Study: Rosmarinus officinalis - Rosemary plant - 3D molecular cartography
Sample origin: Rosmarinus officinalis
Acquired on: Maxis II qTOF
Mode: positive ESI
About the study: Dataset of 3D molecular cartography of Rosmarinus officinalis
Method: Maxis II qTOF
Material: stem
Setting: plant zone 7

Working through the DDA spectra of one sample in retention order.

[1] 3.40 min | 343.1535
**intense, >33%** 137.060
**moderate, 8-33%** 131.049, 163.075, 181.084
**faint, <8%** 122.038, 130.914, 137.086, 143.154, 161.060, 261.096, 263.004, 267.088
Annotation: Composition C20H23O5+; not identified further. Confidence 1.00.
Fragment ions: 131.049 C9H7O+ | 137.060 C8H9O2+ | 161.060 C10H9O2+ | 163.075 C10H11O2+

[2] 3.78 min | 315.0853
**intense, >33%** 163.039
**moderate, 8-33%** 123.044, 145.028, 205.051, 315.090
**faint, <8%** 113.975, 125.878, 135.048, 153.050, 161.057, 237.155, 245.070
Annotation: Likely formula C17H14O6 ([M+H]+, ion C17H15O6+). Confidence 0.92.
Chance of each structure for C17H14O6 [M+H]+: 3,4-Dihydroxycinnamoyl-(Z)-2-(3,4-dihydroxyphenyl)ethenol, O=C(C=Cc1ccc(O)c(O)c1)OC=Cc1ccc(O)c(O)c1, p=7% | salvianolic acid F, O=C(O)C=Cc1ccc(O)c(O)c1C=Cc1ccc(O)c(O)c1, p=4% | other, p=89%
Fragment ions: 123.044 C7H7O2+ | 145.028 C9H5O2+ | 163.039 C9H7O3+ | 205.051 C11H9O4+ | 315.090 C17H15O6+ (precursor)

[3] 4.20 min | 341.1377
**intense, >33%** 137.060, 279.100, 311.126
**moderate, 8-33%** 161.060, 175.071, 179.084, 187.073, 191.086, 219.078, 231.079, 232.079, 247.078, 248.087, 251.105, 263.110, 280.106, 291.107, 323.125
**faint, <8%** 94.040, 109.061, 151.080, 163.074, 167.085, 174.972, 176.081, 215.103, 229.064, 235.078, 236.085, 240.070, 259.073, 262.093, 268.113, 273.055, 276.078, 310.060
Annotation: Composition C20H21O5+; not identified further. Confidence 1.00.
Fragment ions: 137.060 C8H9O2+ | 161.060 C10H9O2+ | 163.074 C10H11O2+ | 167.085 C13H11+ | 179.084 C14H11+ | 191.086 C15H11+ | 229.064 C17H9O+ | 231.079 C17H11O+ | 251.105 C17H15O2+ | 279.100 C18H15O3+ | 311.126 C19H19O4+ | 323.125 C20H19O4+

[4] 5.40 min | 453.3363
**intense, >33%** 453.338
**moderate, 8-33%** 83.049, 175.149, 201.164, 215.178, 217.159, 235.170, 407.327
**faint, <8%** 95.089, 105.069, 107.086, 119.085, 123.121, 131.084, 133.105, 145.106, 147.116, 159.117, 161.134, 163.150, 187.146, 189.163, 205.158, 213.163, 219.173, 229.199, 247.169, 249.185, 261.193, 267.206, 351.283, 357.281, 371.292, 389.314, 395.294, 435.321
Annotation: Composition C30H45O3+; not identified further. Confidence 1.00.
Chance of each structure: Gypsogenin, CC1(C)CCC2(C(=O)O)CCC3(C)C(=CCC4C5(C)CCC(O)C(C)(C=O)C5CCC43C)C2C1 as [M+H-H2O]+, p=19% | C=C(C)C1CCC2(C(=O)O)CCC3(C)C(CCC4C5(C)CCC(=O)C(C)(C)C5C(O)CC43C)C12 as [M+H-H2O]+, p=14% | CC1CCC23CCC4(C)C5(C)CCC6C(C)(C)C(=O)CCC6(C)C5C=CC4(OC2=O)C3C1C as [M+H]+, p=10% | CC1(C(=O)O)CCC2(C)CCC3(C)C(=CCC4C5(C)CCC(O)C(C)(C=O)C5CCC43C)C2C1 as [M+H-H2O]+, p=3% | other, p=54%
Fragment ions: 83.049 C5H7O+ | 105.069 C8H9+ | 107.086 C8H11+ | 119.085 C9H11+ | 147.116 C11H15+ | 159.117 C12H15+ | 161.134 C12H17+ | 175.149 C13H19+ | 189.163 C14H21+ | 201.164 C15H21+ | 205.158 C14H21O+ | 213.163 C16H21+ | 215.178 C16H23+ | 217.159 C15H21O+ | 219.173 C15H23O+ | 235.170 C15H23O2+ | 247.169 C16H23O2+ | 249.185 C16H25O2+ | 357.281 C24H37O2+ | 371.292 C25H39O2+ | 395.294 C27H39O2+ | 453.338 C30H45O3+ (precursor)

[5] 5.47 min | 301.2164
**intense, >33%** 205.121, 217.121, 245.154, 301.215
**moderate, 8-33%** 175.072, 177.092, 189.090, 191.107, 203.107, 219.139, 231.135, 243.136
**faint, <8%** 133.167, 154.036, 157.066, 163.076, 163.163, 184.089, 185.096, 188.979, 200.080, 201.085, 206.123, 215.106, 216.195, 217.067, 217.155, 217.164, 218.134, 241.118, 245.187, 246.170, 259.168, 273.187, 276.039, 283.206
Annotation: Composition C20H29O2+; not identified further. Confidence 1.00.
Fragment ions: 163.076 C10H11O2+ | 177.092 C11H13O2+ | 185.096 C13H13O+ | 189.090 C12H13O2+ | 191.107 C12H15O2+ | 203.107 C13H15O2+ | 205.121 C13H17O2+ | 217.121 C14H17O2+ | 219.139 C14H19O2+ | 245.154 C16H21O2+ | 259.168 C17H23O2+ | 301.215 C20H29O2+ (precursor)

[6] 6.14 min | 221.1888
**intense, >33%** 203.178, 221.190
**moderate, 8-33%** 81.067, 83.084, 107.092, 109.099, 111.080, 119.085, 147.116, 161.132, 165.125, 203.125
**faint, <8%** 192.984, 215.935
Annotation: Composition C15H25O+; not identified further. Confidence 0.99.
Chance of each structure for C15H24O [M+H]+: b-Caryophyllene oxide, C=C1CCC2OC2(C)CCC2C1CC2(C)C, p=12% | Nootkatol, C=C(C)C1CCC2=CC(O)CC(C)C2(C)C1, p=5% | other, p=83%
Fragment ions: 83.084 C6H11+ | 111.080 C7H11O+ | 119.085 C9H11+ | 147.116 C11H15+ | 161.132 C12H17+ | 203.178 C15H23+ | 221.190 C15H25O+ (precursor)

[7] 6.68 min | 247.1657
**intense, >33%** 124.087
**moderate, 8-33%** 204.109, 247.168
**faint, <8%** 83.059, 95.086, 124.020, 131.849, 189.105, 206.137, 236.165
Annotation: Composition C12H19N6+; not identified further. Confidence 0.91.
Fragment ions: 95.086 C7H11+ | 124.087 C6H10N3+ | 247.168 C12H19N6+ (precursor)

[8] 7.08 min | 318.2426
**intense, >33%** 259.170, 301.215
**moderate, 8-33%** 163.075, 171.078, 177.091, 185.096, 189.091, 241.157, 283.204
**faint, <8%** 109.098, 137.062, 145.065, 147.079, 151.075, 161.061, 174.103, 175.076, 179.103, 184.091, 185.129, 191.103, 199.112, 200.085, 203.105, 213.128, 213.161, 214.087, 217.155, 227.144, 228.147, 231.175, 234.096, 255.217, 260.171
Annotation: Composition C20H32NO2+; not identified further. Confidence 1.00.
Fragment ions: 163.075 C10H11O2+ | 175.076 C11H11O2+ | 177.091 C11H13O2+ | 189.091 C12H13O2+ | 203.105 C13H15O2+ | 241.157 C17H21O+ | 259.170 C17H23O2+ | 283.204 C20H27O+ | 301.215 C20H29O2+

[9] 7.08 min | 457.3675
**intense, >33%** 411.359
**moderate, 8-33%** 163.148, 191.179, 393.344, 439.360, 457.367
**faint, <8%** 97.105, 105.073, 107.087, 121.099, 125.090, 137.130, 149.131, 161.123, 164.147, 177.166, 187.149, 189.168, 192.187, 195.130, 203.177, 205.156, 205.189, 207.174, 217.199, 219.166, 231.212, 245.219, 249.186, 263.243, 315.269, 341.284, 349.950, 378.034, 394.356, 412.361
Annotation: Likely formula C30H48O3 ([M+H]+, ion C30H49O3+). Class: Prenol lipids. Confidence 0.94.
Chance of each structure for C30H48O3 [M+H]+: Ursolic acid, CC1CCC2(C(=O)O)CCC3(C)C(=CCC4C5(C)CCC(O)C(C)(C)C5CCC43C)C2C1C, p=14% | CC(C)C1CCC2(C(=O)O)CCC3(C)C(CCC4C5(C)CCC(=O)C(C)(C)C5CCC43C)C12, p=11% | Oleanolic acid, CC1(C)CCC2(C(=O)O)CCC3(C)C(=CCC4C5(C)CCC(O)C(C)(C)C5CCC43C)C2C1, p=8% | Bacosine, C=C(C)C1CCC2(C)CCC3(C(=O)O)C(CCC4C5(C)CCC(O)C(C)(C)C5CCC43C)C12, p=4% | 28-oxoallobetulin, CC1(C)CCC23CCC4(C)C(CCC5C6(C)CCC(O)C(C)(C)C6CCC54C)C2C1OC3=O, p=4% | other, p=59%
Fragment ions: 163.148 C12H19+ | 191.179 C14H23+ | 207.174 C14H23O+ | 231.212 C17H27+ | 249.186 C16H25O2+ | 411.359 C29H47O+ | 439.360 C30H47O2+ | 457.367 C30H49O3+ (precursor)

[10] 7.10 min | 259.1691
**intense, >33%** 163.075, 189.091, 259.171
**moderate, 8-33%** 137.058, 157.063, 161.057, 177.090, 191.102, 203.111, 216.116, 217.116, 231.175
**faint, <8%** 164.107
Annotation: Composition C17H23O2+; not identified further. May be an in-source fragment. Confidence 0.99.
Fragment ions: 163.075 C10H11O2+ | 177.090 C11H13O2+ | 189.091 C12H13O2+ | 216.116 C14H16O2+• | 231.175 C16H23O+ | 259.171 C17H23O2+ (precursor)

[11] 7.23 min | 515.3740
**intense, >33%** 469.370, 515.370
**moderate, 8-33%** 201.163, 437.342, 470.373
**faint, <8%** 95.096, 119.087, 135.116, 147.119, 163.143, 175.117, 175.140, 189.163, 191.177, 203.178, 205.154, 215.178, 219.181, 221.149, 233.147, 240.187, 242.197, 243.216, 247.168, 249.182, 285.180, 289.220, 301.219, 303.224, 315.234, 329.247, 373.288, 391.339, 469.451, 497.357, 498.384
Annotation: Likely formula C32H50O5 ([M+H]+, ion C32H51O5+). Confidence 0.95.
Chance of each structure for C32H50O5 [M+H]+: COC(=O)C12CCC(C)(C)CC1C1=CCC3C4(C)CC(OC=O)C(O)C(C)(C)C4CCC3(C)C1(C)CC2, p=6% | COC(=O)C12CCC(C)(C)CC1C1=CCC3C4(C)CC(O)C(OC=O)C(C)(C)C4CCC3(C)C1(C)CC2, p=5% | C=C(C)C1CCC2(C(=O)O)CCC3(C)C(CCC4C5(C)CCC(O)C(C)(COC(C)=O)C5CCC43C)C12, p=5% | CC(=O)OCC12CCC(O)C(C)(C)C1CCC1(C)C2CC=C2C3CC(C)(C)CCC3(C(=O)O)CCC21C, p=4% | CC1(C)CCC2(C(=O)O)CCC3(CO)C(=CCC4C5(C)CCC6(OCCO6)C(C)(C)C5CCC43C)C2C1, p=4% | other, p=76%
Fragment ions: 135.116 C10H15+ | 189.163 C14H21+ | 201.163 C15H21+ | 247.168 C16H23O2+ | 391.339 C29H43+ | 437.342 C30H45O2+ | 469.370 C31H49O3+ | 515.370 C32H51O5+ (precursor)

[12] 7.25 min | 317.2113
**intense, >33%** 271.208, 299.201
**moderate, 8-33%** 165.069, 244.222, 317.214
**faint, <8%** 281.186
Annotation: Likely formula C20H28O3 ([M+H]+, ion C20H29O3+). Confidence 0.89.
Fragment ions: 271.208 C19H27O+ | 299.201 C20H27O2+ | 317.214 C20H29O3+ (precursor)

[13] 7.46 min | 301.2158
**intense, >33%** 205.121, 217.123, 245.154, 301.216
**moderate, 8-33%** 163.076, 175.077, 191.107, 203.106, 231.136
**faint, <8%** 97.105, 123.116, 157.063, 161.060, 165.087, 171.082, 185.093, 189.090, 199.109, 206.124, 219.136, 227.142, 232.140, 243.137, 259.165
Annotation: Composition C20H29O2+; not identified further. Confidence 1.00.
Chance of each structure for C20H28O2 [M+H]+: Sugiol, CC(C)c1cc2c(cc1O)C1(C)CCCC(C)(C)C1CC2=O, p=6% | CC(C)c1cc2c3c(c1O)OC1CCC(C)(C)C(CC2)C31C, p=4% | other, p=90%
Fragment ions: 163.076 C10H11O2+ | 175.077 C11H11O2+ | 189.090 C12H13O2+ | 191.107 C12H15O2+ | 203.106 C13H15O2+ | 205.121 C13H17O2+ | 217.123 C14H17O2+ | 243.137 C16H19O2+ | 245.154 C16H21O2+ | 301.216 C20H29O2+ (precursor)

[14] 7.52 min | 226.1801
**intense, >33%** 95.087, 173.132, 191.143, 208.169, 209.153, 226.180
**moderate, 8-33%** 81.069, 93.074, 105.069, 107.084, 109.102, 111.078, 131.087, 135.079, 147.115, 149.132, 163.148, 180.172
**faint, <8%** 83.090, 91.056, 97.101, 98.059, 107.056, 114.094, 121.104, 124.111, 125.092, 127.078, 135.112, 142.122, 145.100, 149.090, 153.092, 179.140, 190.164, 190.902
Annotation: Composition C13H24NO2+; not identified further. Confidence 1.00.
Fragment ions: 81.069 C6H9+ | 95.087 C7H11+ | 97.101 C7H13+ | 98.059 C5H8NO+ | 105.069 C8H9+ | 107.084 C8H11+ | 109.102 C8H13+ | 149.132 C11H17+ | 153.092 C9H13O2+ | 163.148 C12H19+ | 173.132 C13H17+ | 191.143 C13H19O+ | 208.169 C13H22NO+ | 209.153 C13H21O2+ | 226.180 C13H24NO2+ (precursor)

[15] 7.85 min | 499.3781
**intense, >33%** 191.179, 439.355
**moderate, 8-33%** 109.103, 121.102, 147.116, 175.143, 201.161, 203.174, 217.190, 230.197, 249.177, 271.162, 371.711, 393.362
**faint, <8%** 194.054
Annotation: Composition C32H51O4+; not identified further. Class: Prenol lipids. Confidence 1.00.
Fragment ions: 121.102 C9H13+ | 147.116 C11H15+ | 191.179 C14H23+ | 439.355 C30H47O2+

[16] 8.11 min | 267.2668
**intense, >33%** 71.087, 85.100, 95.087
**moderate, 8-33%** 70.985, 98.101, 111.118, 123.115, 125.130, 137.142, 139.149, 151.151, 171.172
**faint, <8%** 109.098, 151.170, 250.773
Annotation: Composition C18H35O+; not identified further. Confidence 0.90.
Fragment ions: 85.100 C6H13+ | 95.087 C7H11+ | 111.118 C8H15+ | 139.149 C10H19+

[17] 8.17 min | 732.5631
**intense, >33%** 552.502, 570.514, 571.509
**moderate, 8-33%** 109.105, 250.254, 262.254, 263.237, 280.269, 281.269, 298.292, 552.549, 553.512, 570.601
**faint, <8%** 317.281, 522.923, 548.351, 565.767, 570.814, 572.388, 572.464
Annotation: Likely formula C40H77NO10 ([M+H]+, ion C40H78NO10+). Confidence 0.93.
Fragment ions: 250.254 C17H32N+ | 262.254 C18H32N+ | 263.237 C18H31O+ | 552.502 C34H66NO4+ | 552.549 C39H70N+ | 570.514 C34H68NO5+ | 571.509 C38H67O3+

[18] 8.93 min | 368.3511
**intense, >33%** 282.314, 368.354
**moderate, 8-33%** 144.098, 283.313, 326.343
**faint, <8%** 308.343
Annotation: Composition C23H46NO2+; not identified further. Confidence 0.98.
Fragment ions: 282.314 C19H40N+ | 326.343 C21H44NO+ | 368.354 C23H46NO2+ (precursor)

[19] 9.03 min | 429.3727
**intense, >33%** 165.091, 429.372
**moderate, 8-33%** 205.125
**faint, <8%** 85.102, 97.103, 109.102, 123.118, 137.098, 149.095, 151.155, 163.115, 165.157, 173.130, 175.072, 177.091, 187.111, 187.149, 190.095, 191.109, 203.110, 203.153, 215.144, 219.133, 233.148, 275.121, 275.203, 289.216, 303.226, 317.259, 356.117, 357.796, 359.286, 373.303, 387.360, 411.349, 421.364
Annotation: Composition C29H49O2+; not identified further. Confidence 0.97.
Fragment ions: 85.102 C6H13+ | 165.091 C10H13O2+ | 177.091 C11H13O2+ | 187.111 C13H15O+ | 187.149 C14H19+ | 215.144 C15H19O+ | 275.203 C18H27O2+ | 289.216 C19H29O2+ | 387.360 C27H47O+ | 429.372 C29H49O2+ (precursor)

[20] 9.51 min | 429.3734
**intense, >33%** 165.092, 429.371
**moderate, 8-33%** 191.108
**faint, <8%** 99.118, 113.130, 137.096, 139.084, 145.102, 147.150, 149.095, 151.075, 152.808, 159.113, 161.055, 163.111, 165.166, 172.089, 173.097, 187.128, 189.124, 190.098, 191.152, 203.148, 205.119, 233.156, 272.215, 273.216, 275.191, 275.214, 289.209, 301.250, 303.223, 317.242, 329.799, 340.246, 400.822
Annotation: Composition C29H49O2+; not identified further. Confidence 0.98.
Fragment ions: 99.118 C7H15+ | 137.096 C9H13O+ | 163.111 C11H15O+ | 165.092 C10H13O2+ | 191.108 C12H15O2+ | 429.371 C29H49O2+ (precursor)
